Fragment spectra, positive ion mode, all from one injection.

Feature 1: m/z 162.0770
67.0297 17 C3H3N2+ loss of C4H5N3
79.0296 8 C4H3N2+ loss of C3H5N3
80.0375 86 C4H4N2+•
80.0500 14 C5H6N+ loss of C2H2N4
81.0453 46 C4H5N2+ loss of C3H3N3
82.0531 9
93.0452 22 C5H5N2+ loss of C2H3N3
94.0404 11 C4H4N3+ loss of C3H4N2
94.0531 8
94.0656 13
95.0608 10 C5H7N2+ loss of C2HN3
107.0607 9 C6H7N2+ loss of CHN3
120.0558 43 C6H6N3+ loss of CH2N2
121.0508 19 C5H5N4+ loss of C2H3N
121.0593 25
121.0636 100 C6H7N3+•
121.0762 28
122.0588 22 C5H6N4+•
122.0670 13
122.0714 13 C6H8N3+ loss of CN2
122.0840 13
134.0714 11
135.0665 19 C6H7N4+ loss of HCN
135.0747 10
135.0917 15
139.0740 11
147.0665 8
162.0776 42 C7H8N5+ precursor
Annotation: Ion formula probably C7H8N5+. RT 20.7 min.

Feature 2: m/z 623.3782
55.0549 36 C4H7+
67.0549 100 C5H7+
69.0341 17 C4H5O+
69.0705 17 C5H9+
79.0548 58 C6H7+
81.0341 23 C5H5O+
81.0704 66 C6H9+
83.0497 21 C5H7O+
91.0547 57 C7H7+
93.0704 41 C7H9+
95.0496 22 C6H7O+
95.0859 31 C7H11+
105.0702 33 C8H9+
107.0859 22 C8H11+
109.0651 15 C7H9O+
109.1016 36 C8H13+
117.0701 16 C9H9+
119.0858 26 C9H11+
121.1012 15 C9H13+
129.0700 14
131.0856 17 C10H11+
133.1013 22 C10H13+
135.1169 11 C10H15+
145.1013 18 C11H13+
147.1169 14 C11H15+
159.1169 12 C12H15+
229.1436 12
275.2002 31
Annotation: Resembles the [M+H]+ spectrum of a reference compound (C=C(C)C(O)CCC(C)(O)C1(O)CCC2(C)C1C(OC(C)=O)CC1C3(C)CCC(OC(=O)CC(=O)O)C(C)(C)C3CCC12C, m/z 621.3997); the precursor differs by +O -CH2. That gives C34H54O10 ([M+H]+). The link is tentative. RT 16.4 min.

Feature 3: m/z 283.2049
55.0549 39 C4H7+
67.0549 51 C5H7+
69.0705 38 C5H9+
72.9378 53
79.0548 47 C6H7+
81.0704 65 C6H9+
91.0547 64 C7H7+
93.0703 39 C7H9+
95.0496 37 C6H7O+
95.0860 52 C7H11+
105.0702 100 C8H9+
107.0858 43 C8H11+
109.1016 25 C8H13+
117.0700 25 C9H9+
119.0857 63 C9H11+
121.1014 71 C9H13+
128.0621 20 C10H8+•
131.0857 38 C10H11+
133.1012 35 C10H13+
143.0855 36 C11H11+
145.1012 54 C11H13+
161.0961 26 C11H13O+
171.1166 20 C13H15+
173.1325 61 C13H17+
208.8834 52
231.8995 26
265.1947 26
283.2054 58 C20H27O+ precursor
Annotation: The ion is C20H27O+. RT 14.8 min.

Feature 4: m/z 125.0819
56.0501 13 C3H6N+ loss of C2H3N3
56.9654 4
57.0453 6 C2H5N2+ loss of C3H4N2
66.0345 4 C4H4N+ loss of CH5N3
70.0657 6 C4H8N+ loss of CHN3
71.0383 2
80.0500 4
82.0530 2
83.0609 21 C4H7N2+ loss of CH2N2
83.9762 6
84.0448 10
84.0561 17 C3H6N3+ loss of C2H3N
97.0289 6
97.0402 2
97.0652 3
97.0765 16
98.0606 2
102.0222 6
107.0607 6
125.0823 100 C5H9N4+ precursor
Annotation: The ion is C5H9N4+. RT 23.8 min.

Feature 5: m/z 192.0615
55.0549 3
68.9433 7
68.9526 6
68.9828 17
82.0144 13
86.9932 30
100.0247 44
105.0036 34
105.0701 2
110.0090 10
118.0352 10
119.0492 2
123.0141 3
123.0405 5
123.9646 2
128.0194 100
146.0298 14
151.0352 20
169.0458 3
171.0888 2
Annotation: Unassigned. RT 13.3 min.

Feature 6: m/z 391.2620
67.0548 32 C5H7+
79.0548 38 C6H7+
81.0704 41 C6H9+
91.0547 87 C7H7+
93.0703 45 C7H9+
95.0496 76 C6H7O+
105.0702 100 C8H9+
119.0857 68 C9H11+
129.0700 37 C10H9+
131.0856 37 C10H11+
141.0698 32 C11H9+
142.0776 41 C11H10+•
143.0854 49 C11H11+
145.1010 39 C11H13+
155.0854 41 C12H11+
156.0933 32 C12H12+•
157.1013 49 C12H13+
165.0698 34 C13H9+
167.0853 38 C13H11+
169.1012 50 C13H13+
171.1167 34 C13H15+
179.0855 35 C14H11+
193.1011 47 C15H13+
195.1170 45 C15H15+
197.1326 35 C15H17+
207.1167 50 C16H15+
209.1324 34 C16H17+
391.2640 35 C27H35O2+ precursor
Annotation: The ion is C27H35O2+. Another ion of the same compound would help confirm this. RT 17.2 min.

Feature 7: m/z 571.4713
53.0392 8 C4H5+
55.0549 100 C4H7+
57.0705 26 C4H9+
67.0549 88 C5H7+
69.0705 89 C5H9+
71.0862 14 C5H11+
79.0548 86 C6H7+
81.0704 70 C6H9+
83.0861 61 C6H11+
91.0547 47 C7H7+
93.0703 70 C7H9+
95.0496 24 C6H7O+
95.0860 48 C7H11+
97.1016 42 C7H13+
105.0702 25 C8H9+
107.0858 29 C8H11+
109.1015 12 C8H13+
111.1171 16 C8H15+
117.0701 10 C9H9+
119.0856 17 C9H11+
121.1013 31 C9H13+
131.0857 13 C10H11+
133.1013 10 C10H13+
135.1170 16 C10H15+
145.1010 7 C11H13+
149.1324 7 C11H17+
261.2209 8
571.4708 10 C37H63O4+ precursor
Annotation: The ion is C37H63O4+. Class: Glycerolipids. RT 13.0 min.

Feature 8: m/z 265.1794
55.0549 44 C4H7+
67.0549 100 C5H7+
69.0705 71 C5H9+
79.0548 69 C6H7+
81.0704 86 C6H9+
91.0547 73 C7H7+
93.0704 60 C7H9+
95.0496 29 C6H7O+
95.0860 46 C7H11+
97.0653 19 C6H9O+
105.0702 54 C8H9+
107.0495 27
107.0859 33 C8H11+
117.0702 30 C9H9+
119.0858 37 C9H11+
121.1013 23 C9H13+
131.0857 39 C10H11+
133.1012 31 C10H13+
135.1168 26 C10H15+
145.1013 35 C11H13+
149.0962 36 C10H13O+
151.1118 23
163.1118 68 C11H15O+
201.1636 25 C15H21+ loss of CH2O2 + H2O
219.1743 52 C15H23O+ loss of CH2O2
229.1588 30 C16H21O+ loss of 2 H2O
247.1692 76 C16H23O2+ loss of H2O
265.1797 76 C16H25O3+ precursor
Annotation: Level 3: related to the [M+H-H2O]+ ion of Dihydroartemisinin, CC1CCC2C(C)C(O)OC3OC4(C)CCC1C32OO4, with +CH2 -O (-1.9793 Da). Ion formula C16H25O3+. The scaffold is a hypothesis. RT 13.3 min.

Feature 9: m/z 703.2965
86.0969 37 C5H12N+
125.0000 41
184.0734 100 C4H11FN3O4+
195.0917 17
197.1072 18
207.0918 19
209.1074 43
210.1152 31
211.1232 32
221.1074 22
222.1152 23
223.1229 51
224.1311 32 C10H15FN5+
225.1385 26
237.1386 50
238.1465 18
239.1539 18
253.1337 20
325.1552 25
541.2439 25
551.2299 20
569.2396 35
583.2549 28
601.2656 88
611.2495 29
629.2604 55
643.2762 63 C34H34F3N8O2+ loss of C2H4O2
671.2700 24 C35H34F3N8O3+ loss of CH4O
Annotation: Level 4: C36H37F3N8O4 | [M+H]+. RT 15.7 min.

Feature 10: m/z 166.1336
56.0502 2
66.0345 7 C4H4N+
83.0609 15 C4H7N2+ loss of C5H9N
107.0608 19 C6H7N2+ loss of C3H9N
122.0714 2
123.0748 5
124.0871 100 C6H10N3+ loss of C3H6
125.0711 4
148.0869 3
166.1338 4 C9H16N3+ precursor
Annotation: C9H16N3+; most likely C9H15N3 as [M+H]+. No structure assigned. RT 21.8 min.

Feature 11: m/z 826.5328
60.0815 6 C3H10N+
71.0736 8
86.0970 34 C5H12N+
98.9846 12 H4O4P+
104.1074 4
125.0000 32 C2H6O4P+
184.0734 100 C5H15NO4P+
Annotation: phosphatidylcholine; PC 40:10; C48H76NO8P; [M+H]+. Only the total of carbons and double bonds is known. RT 15.5 min.

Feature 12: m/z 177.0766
54.0345 75 C3H4N+
56.0502 9 C3H6N+
66.0345 10 C4H4N+
67.0298 9 C3H3N2+
68.0501 41 C4H6N+
70.0658 8
81.0453 18 C4H5N2+ loss of C4H4N2O
82.0531 9
83.0609 14 C4H7N2+ loss of C4H2N2O
93.0452 11 C5H5N2+ loss of C3H4N2O
94.0655 8 C6H8N+ loss of C2HN3O
95.0609 100 C5H7N2+ loss of C3H2N2O
96.0687 15
97.0765 13
107.0607 12 C6H7N2+ loss of C2H2N2O
108.0560 18 C5H6N3+ loss of C3H3NO
109.0764 30 C6H9N2+ loss of C2N2O
119.0606 12 C7H7N2+ loss of CH2N2O
122.0715 50 C6H8N3+ loss of C2HNO
124.0871 13
134.0714 17 C7H8N3+ loss of HNCO
135.0666 23 C6H7N4+ loss of C2H2O
136.0506 12 C6H6N3O+ loss of C2H3N
136.0870 88
137.0947 18
150.1026 20
160.0870 12
177.0772 23 C8H9N4O+ precursor
Annotation: The ion is C8H9N4O+. RT 18.7 min.

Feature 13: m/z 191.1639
55.0549 8 C4H7+
56.9655 5
57.0705 16 C4H9+
59.0498 100 C3H7O+
67.0548 2
80.9457 4
102.9528 3
105.9633 28
108.9045 12
113.9640 3
116.9666 8
118.0378 12
122.0193 6
127.0430 4
135.0806 3
138.0341 7
139.9820 5
140.0298 38
141.0533 2
146.0635 2
149.9308 3
149.9530 5
150.0142 7
163.0458 5
167.9509 4
167.9633 5
167.9771 6
168.0247 22
Annotation: C10H23O3+; most likely C10H22O3 as [M+H]+. No structure assigned. Class: Organooxygen compounds. RT 11.9 min.

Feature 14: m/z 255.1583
55.0549 6 C4H7+
57.0706 27 C4H9+
59.0498 5 C3H7O+
67.0549 13 C5H7+
79.0548 8 C6H7+
81.0705 10 C6H9+
83.0496 4 C5H7O+
83.0860 8 C6H11+
91.0547 7 C7H7+
93.0703 6 C7H9+
95.0860 10 C7H11+
105.0701 5 C8H9+
107.0859 14 C8H11+
109.1015 31 C8H13+
111.0808 12 C7H11O+
119.0856 5 C9H11+
121.1013 5 C9H13+
123.1172 5 C9H15+
125.0961 8 C8H13O+
133.1013 5 C10H13+
135.0804 7 C9H11O+
137.0962 10 C9H13O+
139.0754 11 C8H11O2+
149.1325 15 C11H17+
151.1482 9 C11H19+
167.1432 10 C11H19O+ loss of C3H4O3
191.1431 8 C13H19O+ loss of CH2O2 + H2O
195.1380 100 C12H19O2+ loss of C2H4O2
Annotation: The ion is C14H23O4+. RT 12.9 min.

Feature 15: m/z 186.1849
54.0620 3
56.9655 4
57.0706 14 C4H9+
70.0658 3 C4H8N+
71.0888 3
74.0605 4 C3H8NO+
81.0703 4 C6H9+
84.9604 4
86.9528 3
88.0764 16 C4H10NO+ loss of C7H14
102.0917 6 C5H12NO+ loss of C6H12
108.1267 3
116.1073 4 C6H14NO+ loss of C5H10
116.9721 4
118.9722 3
130.1228 3 C7H16NO+ loss of C4H8
181.9298 3
181.9360 3
186.1853 100 C11H24NO+ precursor
Annotation: C11H24NO+; most likely C11H23NO as [M+H]+. No structure assigned. RT 14.7 min.
Candidates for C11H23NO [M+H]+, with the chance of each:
  undecanamide, CCCCCCCCCCC(N)=O (0.30)
  other (0.70)

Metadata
Sample origin: Arabidopsis thaliana
Acquired on: Q Exactive
Time: 3 h after wounding
Genotype: sulfotransferase 2a mutant
Setting: ambient light
Material: leaves
Method: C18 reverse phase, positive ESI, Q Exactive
Extract: methanol-water (1:1)
Treatment: wounding
Title: Athaliana WT mutant 0-6h positive mode
MassIVE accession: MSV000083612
